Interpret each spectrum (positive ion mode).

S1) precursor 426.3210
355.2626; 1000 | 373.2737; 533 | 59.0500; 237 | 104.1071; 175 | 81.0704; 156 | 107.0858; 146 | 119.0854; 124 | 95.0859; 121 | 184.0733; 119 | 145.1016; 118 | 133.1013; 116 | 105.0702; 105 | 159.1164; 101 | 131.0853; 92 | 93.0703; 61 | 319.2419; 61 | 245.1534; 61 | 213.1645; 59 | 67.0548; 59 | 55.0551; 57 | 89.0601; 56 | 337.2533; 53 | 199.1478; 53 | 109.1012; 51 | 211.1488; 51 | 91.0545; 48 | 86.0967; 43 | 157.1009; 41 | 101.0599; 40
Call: The ion is C24H44NO5+. Likely class: Steroids and steroid derivatives. Eluted at 5.6 min.
Assigned peaks: 55.0551 C4H7+; 59.0500 C3H7O+; 67.0548 C5H7+; 81.0704 C6H9+; 91.0545 C7H7+; 93.0703 C7H9+; 95.0859 C7H11+; 101.0599 C5H9O2+; 105.0702 C8H9+; 107.0858 C8H11+; 109.1012 C8H13+; 119.0854 C9H11+; 131.0853 C10H11+; 133.1013 C10H13+; 145.1016 C11H13+; 157.1009 C12H13+; 159.1164 C12H15+; 199.1478 C15H19+; 211.1488 C16H19+; 213.1645 C16H21+; 337.2533 C24H33O+ (H11NO4 lost); 355.2626 C24H35O2+ (H9NO3 lost); 373.2737 C24H37O3+ (2 H2O + NH3 lost)

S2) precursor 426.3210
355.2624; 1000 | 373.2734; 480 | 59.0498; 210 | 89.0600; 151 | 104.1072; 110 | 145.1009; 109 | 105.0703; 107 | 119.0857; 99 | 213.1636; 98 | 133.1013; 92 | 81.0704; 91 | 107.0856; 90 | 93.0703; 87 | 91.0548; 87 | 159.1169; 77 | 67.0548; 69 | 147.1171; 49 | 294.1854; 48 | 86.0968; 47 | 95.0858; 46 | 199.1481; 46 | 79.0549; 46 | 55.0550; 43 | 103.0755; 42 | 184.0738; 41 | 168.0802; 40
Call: The ion is C24H44NO5+. Likely class: Steroids and steroid derivatives. Eluted at 5.6 min.
Assigned peaks: 55.0550 C4H7+; 59.0498 C3H7O+; 67.0548 C5H7+; 79.0549 C6H7+; 81.0704 C6H9+; 91.0548 C7H7+; 93.0703 C7H9+; 95.0858 C7H11+; 103.0755 C5H11O2+; 105.0703 C8H9+; 107.0856 C8H11+; 119.0857 C9H11+; 133.1013 C10H13+; 145.1009 C11H13+; 147.1171 C11H15+; 159.1169 C12H15+; 168.0802 C12H10N+; 199.1481 C15H19+; 213.1636 C16H21+; 355.2624 C24H35O2+ (H9NO3 lost); 373.2734 C24H37O3+ (2 H2O + NH3 lost)

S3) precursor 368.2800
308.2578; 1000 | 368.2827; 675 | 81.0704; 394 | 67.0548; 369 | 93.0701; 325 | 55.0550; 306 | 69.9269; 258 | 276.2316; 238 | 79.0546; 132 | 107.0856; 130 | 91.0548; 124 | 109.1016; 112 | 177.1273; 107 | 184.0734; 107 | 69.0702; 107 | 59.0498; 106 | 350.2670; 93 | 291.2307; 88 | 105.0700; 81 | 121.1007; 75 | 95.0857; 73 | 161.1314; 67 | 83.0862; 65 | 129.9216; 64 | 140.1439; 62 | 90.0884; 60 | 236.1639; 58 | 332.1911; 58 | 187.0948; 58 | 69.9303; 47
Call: The ion is C21H38NO4+. Eluted at 5.5 min.
Assigned peaks: 55.0550 C4H7+; 59.0498 C3H7O+; 67.0548 C5H7+; 69.0702 C5H9+; 79.0546 C6H7+; 81.0704 C6H9+; 83.0862 C6H11+; 91.0548 C7H7+; 93.0701 C7H9+; 95.0857 C7H11+; 105.0700 C8H9+; 107.0856 C8H11+; 109.1016 C8H13+; 121.1007 C9H13+; 140.1439 C9H18N+; 161.1314 C12H17+; 177.1273 C12H17O+; 236.1639 C14H22NO2+; 276.2316 C18H30NO+ (C3H8O3 lost); 291.2307 C19H31O2+ (C2H7NO2 lost); 308.2578 C19H34NO2+ (C2H4O2 lost); 350.2670 C21H36NO3+ (H2O lost); 368.2827 C21H38NO4+ precursor

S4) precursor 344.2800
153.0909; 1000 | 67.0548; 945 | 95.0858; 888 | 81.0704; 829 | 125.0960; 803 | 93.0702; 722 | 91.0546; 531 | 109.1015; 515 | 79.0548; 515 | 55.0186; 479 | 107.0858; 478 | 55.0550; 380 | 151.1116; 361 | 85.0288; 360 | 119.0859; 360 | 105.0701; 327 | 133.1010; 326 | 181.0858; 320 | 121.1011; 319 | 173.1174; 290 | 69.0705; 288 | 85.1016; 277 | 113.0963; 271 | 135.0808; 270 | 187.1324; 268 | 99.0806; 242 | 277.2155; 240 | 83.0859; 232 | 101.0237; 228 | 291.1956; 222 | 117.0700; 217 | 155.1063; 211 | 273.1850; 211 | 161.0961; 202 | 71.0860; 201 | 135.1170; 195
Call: Ion formula probably C19H38NO4+. Eluted at 5.6 min.
Assigned peaks: 55.0186 C3H3O+; 55.0550 C4H7+; 67.0548 C5H7+; 69.0705 C5H9+; 71.0860 C5H11+; 79.0548 C6H7+; 81.0704 C6H9+; 83.0859 C6H11+; 85.0288 C4H5O2+; 85.1016 C6H13+; 91.0546 C7H7+; 93.0702 C7H9+; 95.0858 C7H11+; 99.0806 C6H11O+; 101.0237 C4H5O3+; 105.0701 C8H9+; 107.0858 C8H11+; 109.1015 C8H13+; 113.0963 C7H13O+; 117.0700 C9H9+; 119.0859 C9H11+; 121.1011 C9H13+; 125.0960 C8H13O+; 133.1010 C10H13+; 135.0808 C9H11O+; 135.1170 C10H15+; 151.1116 C10H15O+; 153.0909 C9H13O2+; 155.1063 C9H15O2+; 161.0961 C11H13O+; 173.1174 C9H17O3+; 181.0858 C10H13O3+; 187.1324 C10H19O3+; 277.2155 C18H29O2+ (CH9NO2 lost)

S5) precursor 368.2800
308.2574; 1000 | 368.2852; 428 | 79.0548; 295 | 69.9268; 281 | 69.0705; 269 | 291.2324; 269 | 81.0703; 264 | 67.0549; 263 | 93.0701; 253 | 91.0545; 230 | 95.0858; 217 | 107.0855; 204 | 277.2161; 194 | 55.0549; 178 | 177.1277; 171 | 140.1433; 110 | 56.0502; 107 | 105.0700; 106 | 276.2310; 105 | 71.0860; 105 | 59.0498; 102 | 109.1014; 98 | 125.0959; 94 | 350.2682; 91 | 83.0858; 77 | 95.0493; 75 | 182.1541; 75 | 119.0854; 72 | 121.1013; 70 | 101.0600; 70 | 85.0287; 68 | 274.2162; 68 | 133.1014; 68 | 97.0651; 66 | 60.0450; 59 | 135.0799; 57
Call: The ion is C21H38NO4+. Eluted at 5.5 min.
Assigned peaks: 55.0549 C4H7+; 56.0502 C3H6N+; 59.0498 C3H7O+; 60.0450 C2H6NO+; 67.0549 C5H7+; 69.0705 C5H9+; 71.0860 C5H11+; 79.0548 C6H7+; 81.0703 C6H9+; 83.0858 C6H11+; 85.0287 C4H5O2+; 91.0545 C7H7+; 93.0701 C7H9+; 95.0493 C6H7O+; 95.0858 C7H11+; 97.0651 C6H9O+; 101.0600 C5H9O2+; 105.0700 C8H9+; 107.0855 C8H11+; 109.1014 C8H13+; 119.0854 C9H11+; 121.1013 C9H13+; 125.0959 C8H13O+; 133.1014 C10H13+; 135.0799 C9H11O+; 140.1433 C9H18N+; 177.1277 C12H17O+; 182.1541 C11H20NO+; 274.2162 C18H28NO+ (C3H10O3 lost); 276.2310 C18H30NO+ (C3H8O3 lost); 277.2161 C18H29O2+ (C3H9NO2 lost); 291.2324 C19H31O2+ (C2H7NO2 lost); 308.2574 C19H34NO2+ (C2H4O2 lost); 350.2682 C21H36NO3+ (H2O lost)

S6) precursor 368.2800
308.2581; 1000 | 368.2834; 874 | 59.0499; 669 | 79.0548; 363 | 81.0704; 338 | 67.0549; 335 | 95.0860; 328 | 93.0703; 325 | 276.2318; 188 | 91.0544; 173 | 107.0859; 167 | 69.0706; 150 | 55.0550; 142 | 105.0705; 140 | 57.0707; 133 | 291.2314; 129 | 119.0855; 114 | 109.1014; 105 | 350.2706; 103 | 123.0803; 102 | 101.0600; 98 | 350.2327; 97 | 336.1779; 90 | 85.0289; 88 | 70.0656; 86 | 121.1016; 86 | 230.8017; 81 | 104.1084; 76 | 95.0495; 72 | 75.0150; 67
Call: The ion is C21H38NO4+. Eluted at 5.5 min.
Assigned peaks: 55.0550 C4H7+; 57.0707 C4H9+; 59.0499 C3H7O+; 67.0549 C5H7+; 69.0706 C5H9+; 70.0656 C4H8N+; 79.0548 C6H7+; 81.0704 C6H9+; 85.0289 C4H5O2+; 91.0544 C7H7+; 93.0703 C7H9+; 95.0495 C6H7O+; 95.0860 C7H11+; 101.0600 C5H9O2+; 104.1084 C5H14NO+; 105.0705 C8H9+; 107.0859 C8H11+; 109.1014 C8H13+; 119.0855 C9H11+; 121.1016 C9H13+; 123.0803 C8H11O+; 276.2318 C18H30NO+ (C3H8O3 lost); 291.2314 C19H31O2+ (C2H7NO2 lost); 308.2581 C19H34NO2+ (C2H4O2 lost); 350.2706 C21H36NO3+ (H2O lost); 368.2834 C21H38NO4+ precursor

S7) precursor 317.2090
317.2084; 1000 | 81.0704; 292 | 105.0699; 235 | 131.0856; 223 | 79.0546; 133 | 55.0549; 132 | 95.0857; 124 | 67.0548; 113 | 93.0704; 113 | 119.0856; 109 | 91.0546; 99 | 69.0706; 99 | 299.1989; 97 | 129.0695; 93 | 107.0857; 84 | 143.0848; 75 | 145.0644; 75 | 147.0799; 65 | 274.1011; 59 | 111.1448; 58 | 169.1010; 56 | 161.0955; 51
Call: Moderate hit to 9-hydroxy-1,4a-dimethyl-7-propan-2-yl-2,3,4,9,10,10a-hexahydrophenanthrene-1-carboxylic acid, CC(C)c1ccc2c(c1)C(O)CC1C(C)(C(=O)O)CCCC21C; C20H28O3 as [M+H]+. The formula is firmer than the structure. Ambiguous: 7-ethenyl-1,4a,7-trimethyl-6-oxo-2,3,4,8,8a,9,10,10a-octahydrophenanthrene-1-carboxylic acid (C=CC1(C)CC2CCC3C(C)(C(=O)O)CCCC3(C)C2=CC1=O) fits too. Eluted at 5.5 min.
Assigned peaks: 55.0549 C4H7+; 67.0548 C5H7+; 69.0706 C5H9+; 79.0546 C6H7+; 81.0704 C6H9+; 91.0546 C7H7+; 93.0704 C7H9+; 95.0857 C7H11+; 105.0699 C8H9+; 107.0857 C8H11+; 119.0856 C9H11+; 129.0695 C10H9+; 131.0856 C10H11+; 143.0848 C11H11+; 145.0644 C10H9O+; 147.0799 C10H11O+; 161.0955 C11H13O+; 169.1010 C13H13+; 317.2084 C20H29O3+ precursor

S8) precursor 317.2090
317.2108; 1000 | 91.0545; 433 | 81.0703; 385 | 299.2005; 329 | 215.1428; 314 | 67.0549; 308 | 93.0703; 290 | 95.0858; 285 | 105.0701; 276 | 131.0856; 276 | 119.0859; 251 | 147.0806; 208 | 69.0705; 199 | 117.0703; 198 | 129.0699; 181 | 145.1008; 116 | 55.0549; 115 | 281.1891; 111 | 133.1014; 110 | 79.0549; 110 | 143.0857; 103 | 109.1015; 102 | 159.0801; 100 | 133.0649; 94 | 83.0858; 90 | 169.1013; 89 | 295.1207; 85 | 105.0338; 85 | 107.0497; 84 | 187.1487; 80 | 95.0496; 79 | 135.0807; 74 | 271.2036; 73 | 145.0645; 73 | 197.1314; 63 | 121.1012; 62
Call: The ion is C20H29O3+. Eluted at 5.7 min.
Assigned peaks: 55.0549 C4H7+; 67.0549 C5H7+; 69.0705 C5H9+; 79.0549 C6H7+; 81.0703 C6H9+; 83.0858 C6H11+; 91.0545 C7H7+; 93.0703 C7H9+; 95.0496 C6H7O+; 95.0858 C7H11+; 105.0338 C7H5O+; 105.0701 C8H9+; 107.0497 C7H7O+; 109.1015 C8H13+; 117.0703 C9H9+; 119.0859 C9H11+; 121.1012 C9H13+; 129.0699 C10H9+; 131.0856 C10H11+; 133.0649 C9H9O+; 133.1014 C10H13+; 135.0807 C9H11O+; 143.0857 C11H11+; 145.0645 C10H9O+; 145.1008 C11H13+; 147.0806 C10H11O+; 159.0801 C11H11O+; 169.1013 C13H13+; 187.1487 C14H19+; 197.1314 C15H17+; 215.1428 C15H19O+; 281.1891 C20H25O+ (2 H2O lost); 299.2005 C20H27O2+ (H2O lost); 317.2108 C20H29O3+ precursor

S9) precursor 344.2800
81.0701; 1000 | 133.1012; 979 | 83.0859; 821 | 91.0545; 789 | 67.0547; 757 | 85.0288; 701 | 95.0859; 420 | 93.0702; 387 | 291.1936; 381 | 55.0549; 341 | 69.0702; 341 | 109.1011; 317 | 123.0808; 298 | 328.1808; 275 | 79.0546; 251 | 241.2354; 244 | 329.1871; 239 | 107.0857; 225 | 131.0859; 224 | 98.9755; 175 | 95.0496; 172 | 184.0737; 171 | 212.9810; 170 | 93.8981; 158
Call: The ion is C19H38NO4+. Likely class: Fatty Acyls. Eluted at 5.5 min.
Assigned peaks: 55.0549 C4H7+; 67.0547 C5H7+; 69.0702 C5H9+; 79.0546 C6H7+; 81.0701 C6H9+; 83.0859 C6H11+; 85.0288 C4H5O2+; 91.0545 C7H7+; 93.0702 C7H9+; 95.0496 C6H7O+; 95.0859 C7H11+; 107.0857 C8H11+; 109.1011 C8H13+; 123.0808 C8H11O+; 131.0859 C10H11+; 133.1012 C10H13+

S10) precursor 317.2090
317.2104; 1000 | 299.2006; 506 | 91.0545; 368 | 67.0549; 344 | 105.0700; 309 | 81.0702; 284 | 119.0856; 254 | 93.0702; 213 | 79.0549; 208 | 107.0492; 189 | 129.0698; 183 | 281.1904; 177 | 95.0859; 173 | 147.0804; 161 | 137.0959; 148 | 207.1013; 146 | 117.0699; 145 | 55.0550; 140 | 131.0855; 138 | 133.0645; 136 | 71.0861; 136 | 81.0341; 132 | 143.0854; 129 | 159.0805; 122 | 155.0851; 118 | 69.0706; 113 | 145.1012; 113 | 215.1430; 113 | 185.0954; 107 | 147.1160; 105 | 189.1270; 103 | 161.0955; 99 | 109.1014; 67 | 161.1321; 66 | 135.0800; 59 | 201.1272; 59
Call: The ion is C20H29O3+. Eluted at 5.7 min.
Assigned peaks: 55.0550 C4H7+; 67.0549 C5H7+; 69.0706 C5H9+; 71.0861 C5H11+; 79.0549 C6H7+; 81.0341 C5H5O+; 81.0702 C6H9+; 91.0545 C7H7+; 93.0702 C7H9+; 95.0859 C7H11+; 105.0700 C8H9+; 107.0492 C7H7O+; 109.1014 C8H13+; 117.0699 C9H9+; 119.0856 C9H11+; 129.0698 C10H9+; 131.0855 C10H11+; 133.0645 C9H9O+; 135.0800 C9H11O+; 137.0959 C9H13O+; 143.0854 C11H11+; 145.1012 C11H13+; 147.0804 C10H11O+; 147.1160 C11H15+; 155.0851 C12H11+; 159.0805 C11H11O+; 161.0955 C11H13O+; 161.1321 C12H17+; 185.0954 C13H13O+; 189.1270 C13H17O+; 201.1272 C14H17O+; 207.1013 C12H15O3+; 215.1430 C15H19O+; 281.1904 C20H25O+ (2 H2O lost); 299.2006 C20H27O2+ (H2O lost); 317.2104 C20H29O3+ precursor

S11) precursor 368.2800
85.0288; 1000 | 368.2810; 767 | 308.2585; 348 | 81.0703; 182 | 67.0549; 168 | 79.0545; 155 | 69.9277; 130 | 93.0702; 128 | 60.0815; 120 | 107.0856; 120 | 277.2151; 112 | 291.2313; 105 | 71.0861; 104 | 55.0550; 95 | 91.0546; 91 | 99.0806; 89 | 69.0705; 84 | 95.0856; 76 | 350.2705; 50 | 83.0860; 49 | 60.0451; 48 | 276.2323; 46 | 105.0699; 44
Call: The ion is C21H38NO4+. Likely class: Fatty Acyls. Eluted at 5.6 min.
Assigned peaks: 55.0550 C4H7+; 60.0451 C2H6NO+; 60.0815 C3H10N+; 67.0549 C5H7+; 69.0705 C5H9+; 71.0861 C5H11+; 79.0545 C6H7+; 81.0703 C6H9+; 83.0860 C6H11+; 85.0288 C4H5O2+; 91.0546 C7H7+; 93.0702 C7H9+; 95.0856 C7H11+; 99.0806 C6H11O+; 105.0699 C8H9+; 107.0856 C8H11+; 276.2323 C18H30NO+ (C3H8O3 lost); 277.2151 C18H29O2+ (C3H9NO2 lost); 291.2313 C19H31O2+ (C2H7NO2 lost); 308.2585 C19H34NO2+ (C2H4O2 lost); 350.2705 C21H36NO3+ (H2O lost); 368.2810 C21H38NO4+ precursor

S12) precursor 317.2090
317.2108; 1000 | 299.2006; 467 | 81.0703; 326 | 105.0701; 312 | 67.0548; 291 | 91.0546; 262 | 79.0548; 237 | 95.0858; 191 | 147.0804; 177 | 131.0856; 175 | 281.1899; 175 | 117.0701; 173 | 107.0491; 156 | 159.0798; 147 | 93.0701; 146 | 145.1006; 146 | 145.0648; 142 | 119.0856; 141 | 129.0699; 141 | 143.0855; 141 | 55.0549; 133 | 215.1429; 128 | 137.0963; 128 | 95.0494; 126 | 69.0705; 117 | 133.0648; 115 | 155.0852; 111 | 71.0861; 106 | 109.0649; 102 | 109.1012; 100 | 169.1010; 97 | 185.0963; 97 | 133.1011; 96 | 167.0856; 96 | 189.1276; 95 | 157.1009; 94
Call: The ion is C20H29O3+. Eluted at 5.7 min.
Assigned peaks: 55.0549 C4H7+; 67.0548 C5H7+; 69.0705 C5H9+; 71.0861 C5H11+; 79.0548 C6H7+; 81.0703 C6H9+; 91.0546 C7H7+; 93.0701 C7H9+; 95.0494 C6H7O+; 95.0858 C7H11+; 105.0701 C8H9+; 107.0491 C7H7O+; 109.0649 C7H9O+; 109.1012 C8H13+; 117.0701 C9H9+; 119.0856 C9H11+; 129.0699 C10H9+; 131.0856 C10H11+; 133.0648 C9H9O+; 133.1011 C10H13+; 137.0963 C9H13O+; 143.0855 C11H11+; 145.0648 C10H9O+; 145.1006 C11H13+; 147.0804 C10H11O+; 155.0852 C12H11+; 157.1009 C12H13+; 159.0798 C11H11O+; 167.0856 C13H11+; 169.1010 C13H13+; 185.0963 C13H13O+; 189.1276 C13H17O+; 215.1429 C15H19O+; 281.1899 C20H25O+ (2 H2O lost); 299.2006 C20H27O2+ (H2O lost); 317.2108 C20H29O3+ precursor

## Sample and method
Sample origin: Papio
Acquired on: Q Exactive
Preparation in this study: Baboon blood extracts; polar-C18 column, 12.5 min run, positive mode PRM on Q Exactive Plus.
Material: blood
Method: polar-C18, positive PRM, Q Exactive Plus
Title: Massive UTEP BB Pos PRM 04192019
Repository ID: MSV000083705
